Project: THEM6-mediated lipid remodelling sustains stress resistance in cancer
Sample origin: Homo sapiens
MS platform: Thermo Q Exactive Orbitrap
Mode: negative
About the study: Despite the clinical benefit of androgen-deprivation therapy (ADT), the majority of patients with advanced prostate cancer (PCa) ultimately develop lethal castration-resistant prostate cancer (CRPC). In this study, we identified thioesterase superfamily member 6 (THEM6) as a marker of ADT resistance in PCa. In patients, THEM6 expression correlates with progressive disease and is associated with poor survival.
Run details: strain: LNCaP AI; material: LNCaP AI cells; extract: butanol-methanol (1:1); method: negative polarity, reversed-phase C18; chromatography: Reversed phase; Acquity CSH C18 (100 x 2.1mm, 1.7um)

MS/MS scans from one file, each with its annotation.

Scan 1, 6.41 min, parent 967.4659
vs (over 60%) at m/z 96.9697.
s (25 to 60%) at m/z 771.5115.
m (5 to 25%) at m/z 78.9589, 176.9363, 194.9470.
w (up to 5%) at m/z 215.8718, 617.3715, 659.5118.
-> Unknown.

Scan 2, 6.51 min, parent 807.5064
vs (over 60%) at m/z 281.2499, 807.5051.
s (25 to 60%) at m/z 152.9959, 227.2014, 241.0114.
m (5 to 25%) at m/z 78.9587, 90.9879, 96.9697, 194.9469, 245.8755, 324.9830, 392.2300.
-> phosphatidylinositol; PI 14:0_18:1; C41H77O13P; [M-H]-.
Annotated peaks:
78.9587 O3P-
96.9697 H2O4P-
152.9959 C3H6O5P-
227.2014 C14H27O2-
241.0114 C6H10O8P-
281.2499 C18H33O2-
807.5051 precursor

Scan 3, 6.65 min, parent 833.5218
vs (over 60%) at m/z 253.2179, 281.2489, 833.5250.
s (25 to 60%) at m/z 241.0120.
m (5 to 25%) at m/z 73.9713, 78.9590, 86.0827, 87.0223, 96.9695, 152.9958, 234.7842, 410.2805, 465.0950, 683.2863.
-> Lipid: PI 16:1_18:1 (C43H79O13P, [M-H]-).
Annotated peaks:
78.9590 O3P-
96.9695 H2O4P-
152.9958 C3H6O5P-
241.0120 C6H10O8P-
253.2179 C16H29O2-
281.2489 C18H33O2-
833.5250 precursor

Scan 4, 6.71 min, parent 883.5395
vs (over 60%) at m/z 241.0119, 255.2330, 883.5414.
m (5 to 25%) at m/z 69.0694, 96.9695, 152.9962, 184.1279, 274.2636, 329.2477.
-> Lipid: PI 16:0_22:5 (C47H81O13P, [M-H]-). Chain lengths come from the fragments; sn-positions and double-bond positions are open.
Annotated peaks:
96.9695 H2O4P-
152.9962 C3H6O5P-
241.0119 C6H10O8P-
255.2330 C16H31O2-
329.2477 C22H33O2-
883.5414 precursor

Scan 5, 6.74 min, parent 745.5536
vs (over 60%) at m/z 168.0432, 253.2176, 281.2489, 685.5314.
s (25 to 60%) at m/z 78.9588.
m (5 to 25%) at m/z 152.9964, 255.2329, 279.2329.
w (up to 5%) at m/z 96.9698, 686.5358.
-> [M+HCOO]- of SM 34:2;O2, C39H77N2O6P (rule-based lipid annotation).
Annotated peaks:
78.9588 O3P-
152.9964 C3H6O5P-
168.0432 C4H11NO4P-
253.2176 C16H29O2-
255.2329 C16H31O2-
279.2329 C18H31O2-
281.2489 C18H33O2-
685.5314 C38H74N2O6P- loss of C2H4O2

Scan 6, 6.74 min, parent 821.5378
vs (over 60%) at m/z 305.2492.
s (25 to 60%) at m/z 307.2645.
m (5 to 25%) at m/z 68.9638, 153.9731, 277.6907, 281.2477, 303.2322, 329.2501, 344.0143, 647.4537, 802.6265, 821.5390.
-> Ion C46H78O10P-, likely [M-H]- of C46H79O10P; structure open. Likely class: Glycerophospholipids.
Annotated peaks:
303.2322 C20H31O2-
305.2492 C20H33O2-
307.2645 C20H35O2-
329.2501 C22H33O2-
821.5390 precursor

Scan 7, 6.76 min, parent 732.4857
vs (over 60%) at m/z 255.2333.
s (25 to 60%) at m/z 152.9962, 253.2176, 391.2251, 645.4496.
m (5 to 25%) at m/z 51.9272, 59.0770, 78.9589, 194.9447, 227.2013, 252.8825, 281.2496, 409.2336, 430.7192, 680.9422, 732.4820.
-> [M-H]- of PS 16:0_16:1, C38H72NO10P (rule-based lipid annotation).
Annotated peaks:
78.9589 O3P-
152.9962 C3H6O5P-
227.2013 C14H27O2-
253.2176 C16H29O2-
255.2333 C16H31O2-
281.2496 C18H33O2-
391.2251 C19H36O6P-
645.4496 C35H66O8P- loss of C3H5NO2
732.4820 precursor

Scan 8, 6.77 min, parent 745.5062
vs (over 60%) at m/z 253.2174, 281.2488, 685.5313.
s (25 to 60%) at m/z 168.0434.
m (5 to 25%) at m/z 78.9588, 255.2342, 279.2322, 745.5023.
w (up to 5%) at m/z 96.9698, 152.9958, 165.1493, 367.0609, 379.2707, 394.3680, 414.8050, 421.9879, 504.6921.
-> Lipid: PG 16:1_18:1 (C40H75O10P, [M-H]-).
Annotated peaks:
78.9588 O3P-
96.9698 H2O4P-
168.0434 C8H8O4-•
253.2174 C16H29O2-
279.2322 C18H31O2-
281.2488 C18H33O2-
745.5023 precursor

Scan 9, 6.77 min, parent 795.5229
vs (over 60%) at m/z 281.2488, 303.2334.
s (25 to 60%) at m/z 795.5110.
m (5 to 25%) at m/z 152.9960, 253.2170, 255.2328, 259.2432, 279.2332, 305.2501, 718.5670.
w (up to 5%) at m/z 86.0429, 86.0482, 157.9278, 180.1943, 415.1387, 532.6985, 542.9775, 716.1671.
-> Fragments are those of a phosphatidylglycerol (or its isomer BMP). Mass fits PG 18:1_20:4, C44H77O10P, as [M-H]-.
Annotated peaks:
152.9960 C3H6O5P-
253.2170 C16H29O2-
255.2328 C16H31O2-
259.2432 C19H31-
279.2332 C18H31O2-
281.2488 C18H33O2-
303.2334 C20H31O2-
795.5110 precursor

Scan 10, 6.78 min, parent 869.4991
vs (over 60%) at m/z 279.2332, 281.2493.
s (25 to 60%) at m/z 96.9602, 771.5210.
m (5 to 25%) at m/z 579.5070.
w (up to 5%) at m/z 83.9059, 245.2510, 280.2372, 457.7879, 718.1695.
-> [M+Cl]- of PI 34:2, C43H79O13P. Another ion of the same compound would help confirm this.
Annotated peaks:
279.2332 C18H31O2-
281.2493 C18H33O2-
771.5210 C43H76ClO9- loss of H3PO4

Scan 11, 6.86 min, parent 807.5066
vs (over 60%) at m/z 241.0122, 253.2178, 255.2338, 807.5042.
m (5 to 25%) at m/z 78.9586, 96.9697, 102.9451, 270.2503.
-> Head-group and chain ions give phosphatidylinositol: PI 16:0_16:1, C41H77O13P, [M-H]-. Double-bond positions are not determined.
Annotated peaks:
78.9586 O3P-
96.9697 H2O4P-
241.0122 C6H10O8P-
253.2178 C16H29O2-
255.2338 C16H31O2-
807.5042 precursor

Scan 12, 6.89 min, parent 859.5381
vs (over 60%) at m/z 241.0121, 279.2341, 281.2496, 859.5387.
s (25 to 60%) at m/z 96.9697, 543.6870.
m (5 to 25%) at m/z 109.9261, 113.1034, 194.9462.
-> Fragments are those of a phosphatidylinositol. Mass fits PI 18:1_18:2, C45H81O13P, as [M-H]-.
Annotated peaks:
96.9697 H2O4P-
241.0121 C6H10O8P-
279.2341 C18H31O2-
281.2496 C18H33O2-
859.5387 precursor

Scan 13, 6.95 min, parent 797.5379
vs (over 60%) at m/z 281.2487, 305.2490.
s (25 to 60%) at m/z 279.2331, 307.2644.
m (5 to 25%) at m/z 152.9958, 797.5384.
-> Fragments are those of a phosphatidylglycerol (or its isomer BMP). Mass fits PG 18:1_20:3, C44H79O10P, as [M-H]-.
Annotated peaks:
152.9958 C3H6O5P-
279.2331 C18H31O2-
281.2487 C18H33O2-
305.2490 C20H33O2-
307.2644 C20H35O2-
797.5384 precursor

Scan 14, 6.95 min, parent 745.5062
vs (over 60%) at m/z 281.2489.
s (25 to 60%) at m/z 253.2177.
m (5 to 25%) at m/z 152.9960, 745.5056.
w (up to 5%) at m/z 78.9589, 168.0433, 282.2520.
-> [M-H]- of PG 16:1_18:1, C40H75O10P (rule-based lipid annotation).
Annotated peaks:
78.9589 O3P-
152.9960 C3H6O5P-
253.2177 C16H29O2-
281.2489 C18H33O2-
745.5056 precursor

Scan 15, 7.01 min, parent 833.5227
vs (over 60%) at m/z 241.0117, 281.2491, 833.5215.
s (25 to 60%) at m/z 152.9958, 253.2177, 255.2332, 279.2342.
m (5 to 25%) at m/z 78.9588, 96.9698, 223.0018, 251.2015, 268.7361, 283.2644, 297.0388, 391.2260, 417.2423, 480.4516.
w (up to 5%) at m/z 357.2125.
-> phosphatidylinositol; PI 34:2; C43H79O13P; [M-H]-.
Annotated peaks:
78.9588 O3P-
96.9698 H2O4P-
152.9958 C3H6O5P-
223.0018 C6H8O7P-
241.0117 C6H10O8P-
251.2015 C16H27O2-
253.2177 C16H29O2-
255.2332 C16H31O2-
279.2342 C18H31O2-
281.2491 C18H33O2-
283.2644 C18H35O2-
297.0388 C9H14O9P-
357.2125 C15H33O9-
391.2260 C19H36O6P-
833.5215 precursor

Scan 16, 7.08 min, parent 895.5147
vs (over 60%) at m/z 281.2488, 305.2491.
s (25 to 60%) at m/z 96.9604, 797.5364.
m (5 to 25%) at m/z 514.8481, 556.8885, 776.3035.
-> [M+Cl]- of PI 36:3, C45H81O13P. Another ion of the same compound would help confirm this.
Annotated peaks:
281.2488 C18H33O2-
305.2491 C20H33O2-
797.5364 C45H78ClO9- loss of H3PO4

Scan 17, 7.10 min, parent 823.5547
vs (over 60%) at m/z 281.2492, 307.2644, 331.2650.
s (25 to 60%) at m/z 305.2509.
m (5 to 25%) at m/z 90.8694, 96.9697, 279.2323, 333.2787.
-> Ion C46H80O10P-, likely [M-H]- of C46H81O10P; structure open. Likely class: Glycerophospholipids.
Annotated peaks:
96.9697 H2O4P-
279.2323 C18H31O2-
281.2492 C18H33O2-
307.2644 C20H35O2-
331.2650 C22H35O2-

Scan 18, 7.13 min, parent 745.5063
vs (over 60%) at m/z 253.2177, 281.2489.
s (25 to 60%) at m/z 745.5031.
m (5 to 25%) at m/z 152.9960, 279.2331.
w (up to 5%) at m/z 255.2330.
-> PG 16:1_18:1, C40H75O10P, [M-H]-; phosphatidylglycerol (or its isomer BMP) by its class-specific fragments.
Annotated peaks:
152.9960 C3H6O5P-
253.2177 C16H29O2-
255.2330 C16H31O2-
279.2331 C18H31O2-
281.2489 C18H33O2-
745.5031 precursor

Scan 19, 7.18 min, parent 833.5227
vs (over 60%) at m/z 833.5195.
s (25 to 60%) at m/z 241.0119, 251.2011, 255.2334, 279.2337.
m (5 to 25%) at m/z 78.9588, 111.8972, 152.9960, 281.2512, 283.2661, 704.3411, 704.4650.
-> PI 16:0_18:2, C43H79O13P, [M-H]-; phosphatidylinositol by its class-specific fragments.
Annotated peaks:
78.9588 O3P-
152.9960 C3H6O5P-
241.0119 C6H10O8P-
251.2011 C16H27O2-
255.2334 C16H31O2-
279.2337 C18H31O2-
704.4650 C37H69O10P-•
833.5195 precursor

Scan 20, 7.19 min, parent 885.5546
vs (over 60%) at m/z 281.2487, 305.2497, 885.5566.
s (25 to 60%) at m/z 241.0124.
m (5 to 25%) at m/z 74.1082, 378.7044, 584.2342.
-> Fragments are those of a phosphatidylinositol. Mass fits PI 18:1_20:3, C47H83O13P, as [M-H]-. Chain lengths come from the fragments; sn-positions and double-bond positions are open.
Annotated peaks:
241.0124 C6H10O8P-
281.2487 C18H33O2-
305.2497 C20H33O2-
885.5566 precursor

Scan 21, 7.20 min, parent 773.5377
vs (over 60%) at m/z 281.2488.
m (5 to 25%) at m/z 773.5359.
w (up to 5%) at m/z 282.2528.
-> Ion C42H78O10P-, likely [M-H]- of C42H79O10P; structure open. Likely class: Glycerophospholipids.
Annotated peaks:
281.2488 C18H33O2-
773.5359 precursor

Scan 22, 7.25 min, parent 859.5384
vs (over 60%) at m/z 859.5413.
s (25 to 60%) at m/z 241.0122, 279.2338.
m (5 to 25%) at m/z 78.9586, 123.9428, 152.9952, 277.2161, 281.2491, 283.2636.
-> Lipid: PI 36:3 (C45H81O13P, [M-H]-).
Annotated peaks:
78.9586 O3P-
152.9952 C3H6O5P-
241.0122 C6H10O8P-
279.2338 C18H31O2-
281.2491 C18H33O2-
283.2636 C18H35O2-
859.5413 precursor

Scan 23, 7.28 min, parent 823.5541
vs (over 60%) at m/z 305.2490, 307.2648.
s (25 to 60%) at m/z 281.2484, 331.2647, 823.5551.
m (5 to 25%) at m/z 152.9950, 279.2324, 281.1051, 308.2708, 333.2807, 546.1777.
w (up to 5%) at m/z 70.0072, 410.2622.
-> PG 40:5, C46H81O10P, [M-H]-; phosphatidylglycerol (or its isomer BMP) by its class-specific fragments.
Annotated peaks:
152.9950 C3H6O5P-
279.2324 C18H31O2-
281.2484 C18H33O2-
305.2490 C20H33O2-
307.2648 C20H35O2-
331.2647 C22H35O2-
333.2807 C22H37O2-
823.5551 precursor

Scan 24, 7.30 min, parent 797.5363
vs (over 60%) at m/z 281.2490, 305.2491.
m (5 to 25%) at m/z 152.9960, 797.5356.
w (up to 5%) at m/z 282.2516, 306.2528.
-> [M-H]- of PG 18:1_20:3, C44H79O10P (rule-based lipid annotation).
Annotated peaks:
152.9960 C3H6O5P-
281.2490 C18H33O2-
305.2491 C20H33O2-
797.5356 precursor

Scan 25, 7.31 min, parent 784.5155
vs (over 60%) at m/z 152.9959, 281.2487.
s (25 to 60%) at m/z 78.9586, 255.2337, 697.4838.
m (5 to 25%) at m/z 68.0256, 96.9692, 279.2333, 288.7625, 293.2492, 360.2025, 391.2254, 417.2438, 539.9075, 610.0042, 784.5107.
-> phosphatidylserine; PS 18:1_18:2; C42H76NO10P; [M-H]-.
Annotated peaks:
78.9586 O3P-
96.9692 H2O4P-
152.9959 C3H6O5P-
255.2337 C16H31O2-
279.2333 C18H31O2-
281.2487 C18H33O2-
293.2492 C19H33O2-
360.2025 C17H30NO7-
391.2254 C19H36O6P-
417.2438 C28H33O3-
697.4838 C39H70O8P- loss of C3H5NO2
784.5107 precursor

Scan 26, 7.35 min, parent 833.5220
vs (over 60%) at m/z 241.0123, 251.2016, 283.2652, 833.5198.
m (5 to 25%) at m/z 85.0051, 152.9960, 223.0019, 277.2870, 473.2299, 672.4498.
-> Fragments are those of a phosphatidylinositol. Mass fits PI 16:2_18:0, C43H79O13P, as [M-H]-.
Annotated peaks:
152.9960 C3H6O5P-
223.0019 C6H8O7P-
241.0123 C6H10O8P-
251.2016 C16H27O2-
283.2652 C18H35O2-
473.2299 C23H38O8P-
833.5198 precursor

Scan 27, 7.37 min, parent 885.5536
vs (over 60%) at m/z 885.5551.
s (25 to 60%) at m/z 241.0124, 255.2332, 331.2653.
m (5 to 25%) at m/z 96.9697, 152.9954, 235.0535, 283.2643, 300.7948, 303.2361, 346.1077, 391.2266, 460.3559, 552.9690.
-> Head-group and chain ions give phosphatidylinositol: PI 16:0_22:4, C47H83O13P, [M-H]-.
Annotated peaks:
96.9697 H2O4P-
152.9954 C3H6O5P-
235.0535 C12H12O3P-
241.0124 C6H10O8P-
255.2332 C16H31O2-
283.2643 C18H35O2-
331.2653 C22H35O2-
391.2266 C19H36O6P-
460.3559 C29H48O4-•
885.5551 precursor

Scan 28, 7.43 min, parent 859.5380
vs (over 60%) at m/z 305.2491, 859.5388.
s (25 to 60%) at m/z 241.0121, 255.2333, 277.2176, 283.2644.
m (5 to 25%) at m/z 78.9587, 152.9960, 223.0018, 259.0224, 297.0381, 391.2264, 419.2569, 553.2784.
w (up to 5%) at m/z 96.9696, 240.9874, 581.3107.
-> Lipid: PI 36:3 (C45H81O13P, [M-H]-). Only the total of carbons and double bonds is known.
Annotated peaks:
78.9587 O3P-
96.9696 H2O4P-
152.9960 C3H6O5P-
223.0018 C6H8O7P-
241.0121 C6H10O8P-
255.2333 C16H31O2-
259.0224 C6H12O9P-
277.2176 C18H29O2-
283.2644 C18H35O2-
297.0381 C9H14O9P-
305.2491 C20H33O2-
391.2264 C19H36O6P-
419.2569 C21H40O6P-
553.2784 C25H46O11P-
581.3107 C27H50O11P-
859.5388 precursor

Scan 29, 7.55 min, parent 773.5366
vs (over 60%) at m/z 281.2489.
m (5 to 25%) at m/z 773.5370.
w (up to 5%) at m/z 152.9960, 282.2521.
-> Lipid: PG 18:1_18:1 (C42H79O10P, [M-H]-).
Annotated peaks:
281.2489 C18H33O2-
773.5370 precursor
